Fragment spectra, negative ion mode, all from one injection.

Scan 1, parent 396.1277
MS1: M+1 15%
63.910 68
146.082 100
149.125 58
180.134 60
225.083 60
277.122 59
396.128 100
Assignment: Unassigned. RT = 377 s Collision energy 40.

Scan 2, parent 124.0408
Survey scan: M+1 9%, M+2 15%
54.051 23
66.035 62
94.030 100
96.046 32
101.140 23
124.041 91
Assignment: Likely formula C6H7NO2 ([M-H]-, ion C6H6NO2-). RT = 378 s Collision energy 40.
Ranked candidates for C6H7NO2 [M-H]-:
- 5-(hydroxymethyl)-1H-pyrrole-2-carbaldehyde, O=Cc1ccc(CO)[nH]1: 0.24
- 4-(hydroxymethyl)-1H-pyrrole-2-carbaldehyde, O=Cc1cc(CO)c[nH]1: 0.13
- 3-(hydroxymethyl)-1H-pyrrole-2-carbaldehyde, O=Cc1[nH]ccc1CO: 0.09
- not listed: 0.54

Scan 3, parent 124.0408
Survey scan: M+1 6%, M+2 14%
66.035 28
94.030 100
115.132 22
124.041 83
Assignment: Likely formula C6H7NO2 ([M-H]-, ion C6H6NO2-). Likely class: Organooxygen compounds. RT = 388 s Collision energy 40.
Ranked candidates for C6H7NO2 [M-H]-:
- 5-(hydroxymethyl)-1H-pyrrole-2-carbaldehyde, O=Cc1ccc(CO)[nH]1: 0.22
- 4-(hydroxymethyl)-1H-pyrrole-2-carbaldehyde, O=Cc1cc(CO)c[nH]1: 0.15
- 3-(hydroxymethyl)-1H-pyrrole-2-carbaldehyde, O=Cc1[nH]ccc1CO: 0.05
- 4-(hydroxymethyl)-1H-pyrrole-3-carbaldehyde, O=Cc1c[nH]cc1CO: 0.03
- not listed: 0.55

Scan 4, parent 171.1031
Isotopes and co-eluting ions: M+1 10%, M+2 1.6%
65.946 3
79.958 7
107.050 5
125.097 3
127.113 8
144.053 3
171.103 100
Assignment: Peaks explained: 127.113 C8H15O-, 125.097 C8H13O-, 107.050 C7H7O-. Composition C9H15O3-; not identified further. RT = 408 s Collision energy 40.

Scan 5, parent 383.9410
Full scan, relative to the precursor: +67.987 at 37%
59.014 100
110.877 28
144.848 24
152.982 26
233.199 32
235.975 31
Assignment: No annotation. RT = 417 s Collision energy 40.

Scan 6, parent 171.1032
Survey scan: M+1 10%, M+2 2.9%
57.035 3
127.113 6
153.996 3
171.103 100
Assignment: Composition C9H15O3-; not identified further. RT = 428 s Collision energy 40.

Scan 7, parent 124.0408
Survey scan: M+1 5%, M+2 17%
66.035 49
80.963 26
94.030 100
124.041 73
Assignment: Likely formula C6H7NO2 ([M-H]-, ion C6H6NO2-). Likely class: Organooxygen compounds. RT = 431 s Collision energy 40.
Ranked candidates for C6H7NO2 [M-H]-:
- 5-(hydroxymethyl)-1H-pyrrole-2-carbaldehyde, O=Cc1ccc(CO)[nH]1: 0.24
- 4-(hydroxymethyl)-1H-pyrrole-2-carbaldehyde, O=Cc1cc(CO)c[nH]1: 0.13
- 3-(hydroxymethyl)-1H-pyrrole-2-carbaldehyde, O=Cc1[nH]ccc1CO: 0.09
- not listed: 0.54

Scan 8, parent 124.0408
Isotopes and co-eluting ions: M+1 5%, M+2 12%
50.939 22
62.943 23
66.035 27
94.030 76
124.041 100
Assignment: Likely formula C6H7NO2 ([M-H]-, ion C6H6NO2-). RT = 441 s Collision energy 40.
Ranked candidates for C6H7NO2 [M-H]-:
- 5-(hydroxymethyl)-1H-pyrrole-2-carbaldehyde, O=Cc1ccc(CO)[nH]1: 0.12
- 3-Hydroxypyridine-2-methanol, OCc1ncccc1O: 0.05
- not listed: 0.83

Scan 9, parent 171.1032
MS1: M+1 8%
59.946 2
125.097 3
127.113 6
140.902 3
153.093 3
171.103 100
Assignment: Composition C9H15O3-; not identified further. RT = 449 s Collision energy 40.

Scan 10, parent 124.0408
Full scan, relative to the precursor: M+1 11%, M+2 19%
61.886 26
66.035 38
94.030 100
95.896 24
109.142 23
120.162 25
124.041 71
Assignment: Main product ions: 94.030 C5H4NO-, 66.035 C4H4N-. Likely formula C6H7NO2 ([M-H]-, ion C6H6NO2-). RT = 451 s Collision energy 40.
Ranked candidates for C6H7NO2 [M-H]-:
- 5-(hydroxymethyl)-1H-pyrrole-2-carbaldehyde, O=Cc1ccc(CO)[nH]1: 0.17
- 3-Hydroxypyridine-2-methanol, OCc1ncccc1O: 0.05
- not listed: 0.78

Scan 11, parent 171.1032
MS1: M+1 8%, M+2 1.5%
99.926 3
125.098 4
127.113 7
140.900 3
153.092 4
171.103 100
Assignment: Fragments: 153.092 C9H13O2-, 127.113 C8H15O-, 125.098 C8H13O-. Composition C9H15O3-; not identified further. RT = 459 s Collision energy 40.

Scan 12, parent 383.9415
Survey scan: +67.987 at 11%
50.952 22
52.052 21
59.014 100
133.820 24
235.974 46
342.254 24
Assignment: Not annotated. RT = 459 s Collision energy 40.

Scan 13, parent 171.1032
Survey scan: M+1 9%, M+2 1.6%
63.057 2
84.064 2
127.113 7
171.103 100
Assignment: Composition C9H15O3-; not identified further. RT = 469 s Collision energy 40.

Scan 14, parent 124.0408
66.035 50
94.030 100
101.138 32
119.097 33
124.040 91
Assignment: Fragments: 94.030 C5H4NO-, 66.035 C4H4N-. Likely formula C6H7NO2 ([M-H]-, ion C6H6NO2-). Likely class: Organooxygen compounds. RT = 471 s Collision energy 40.
Ranked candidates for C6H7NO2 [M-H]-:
- 5-(hydroxymethyl)-1H-pyrrole-2-carbaldehyde, O=Cc1ccc(CO)[nH]1: 0.17
- 4-(hydroxymethyl)-1H-pyrrole-2-carbaldehyde, O=Cc1cc(CO)c[nH]1: 0.16
- 3-(hydroxymethyl)-1H-pyrrole-2-carbaldehyde, O=Cc1[nH]ccc1CO: 0.05
- 4-(hydroxymethyl)-1H-pyrrole-3-carbaldehyde, O=Cc1c[nH]cc1CO: 0.03
- not listed: 0.59

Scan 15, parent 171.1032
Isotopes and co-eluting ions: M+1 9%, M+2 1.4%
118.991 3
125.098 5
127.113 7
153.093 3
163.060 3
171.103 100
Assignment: Fragment formulas: 127.113 C8H15O-, 125.098 C8H13O-. Composition C9H15O3-; not identified further. RT = 479 s Collision energy 40.

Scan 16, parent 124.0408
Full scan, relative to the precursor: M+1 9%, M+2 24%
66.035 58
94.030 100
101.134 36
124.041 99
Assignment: Fragment formulas: 94.030 C5H4NO-, 66.035 C4H4N-. Likely formula C6H7NO2 ([M-H]-, ion C6H6NO2-). Likely class: Organooxygen compounds. RT = 492 s Collision energy 40.
Ranked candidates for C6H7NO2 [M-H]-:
- 5-(hydroxymethyl)-1H-pyrrole-2-carbaldehyde, O=Cc1ccc(CO)[nH]1: 0.16
- 4-(hydroxymethyl)-1H-pyrrole-2-carbaldehyde, O=Cc1cc(CO)c[nH]1: 0.16
- 3-(hydroxymethyl)-1H-pyrrole-2-carbaldehyde, O=Cc1[nH]ccc1CO: 0.05
- 4-(hydroxymethyl)-1H-pyrrole-3-carbaldehyde, O=Cc1c[nH]cc1CO: 0.03
- not listed: 0.60

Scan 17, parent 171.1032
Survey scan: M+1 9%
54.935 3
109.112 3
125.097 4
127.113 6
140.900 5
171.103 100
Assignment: Composition C9H15O3-; not identified further. RT = 510 s Collision energy 40.

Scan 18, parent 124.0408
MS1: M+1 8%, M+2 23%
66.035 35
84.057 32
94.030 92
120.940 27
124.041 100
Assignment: Likely formula C6H7NO2 ([M-H]-, ion C6H6NO2-). RT = 514 s Collision energy 40.
Ranked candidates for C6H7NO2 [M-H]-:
- 5-(hydroxymethyl)-1H-pyrrole-2-carbaldehyde, O=Cc1ccc(CO)[nH]1: 0.12
- 3-Hydroxypyridine-2-methanol, OCc1ncccc1O: 0.06
- not listed: 0.82

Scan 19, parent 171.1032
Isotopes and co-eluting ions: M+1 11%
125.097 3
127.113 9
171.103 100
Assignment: Composition C9H15O3-; not identified further. RT = 520 s Collision energy 40.

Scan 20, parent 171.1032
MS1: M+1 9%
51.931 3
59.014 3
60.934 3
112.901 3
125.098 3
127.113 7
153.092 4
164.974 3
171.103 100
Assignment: Composition C9H15O3-; not identified further. RT = 530 s Collision energy 40.

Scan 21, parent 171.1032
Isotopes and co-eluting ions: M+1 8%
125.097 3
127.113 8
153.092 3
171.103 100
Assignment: Composition C9H15O3-; not identified further. RT = 540 s Collision energy 40.

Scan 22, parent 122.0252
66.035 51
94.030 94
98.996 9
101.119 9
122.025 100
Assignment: Likely formula C6H5NO2 ([M-H]-, ion C6H4NO2-). RT = 546 s Collision energy 40.

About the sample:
Instrument: Thermo Q Exactive HF hybrid Orbitrap
Preparation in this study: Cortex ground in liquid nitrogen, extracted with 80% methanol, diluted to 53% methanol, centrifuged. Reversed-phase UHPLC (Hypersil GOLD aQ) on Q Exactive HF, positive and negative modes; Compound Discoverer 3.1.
Run type: pooled QC
Sample: chromatography: Reversed phase; Thermo Hypersil GOLD aQ (100 x 2.1mm,1.9um); material: Brain cortex
Dataset: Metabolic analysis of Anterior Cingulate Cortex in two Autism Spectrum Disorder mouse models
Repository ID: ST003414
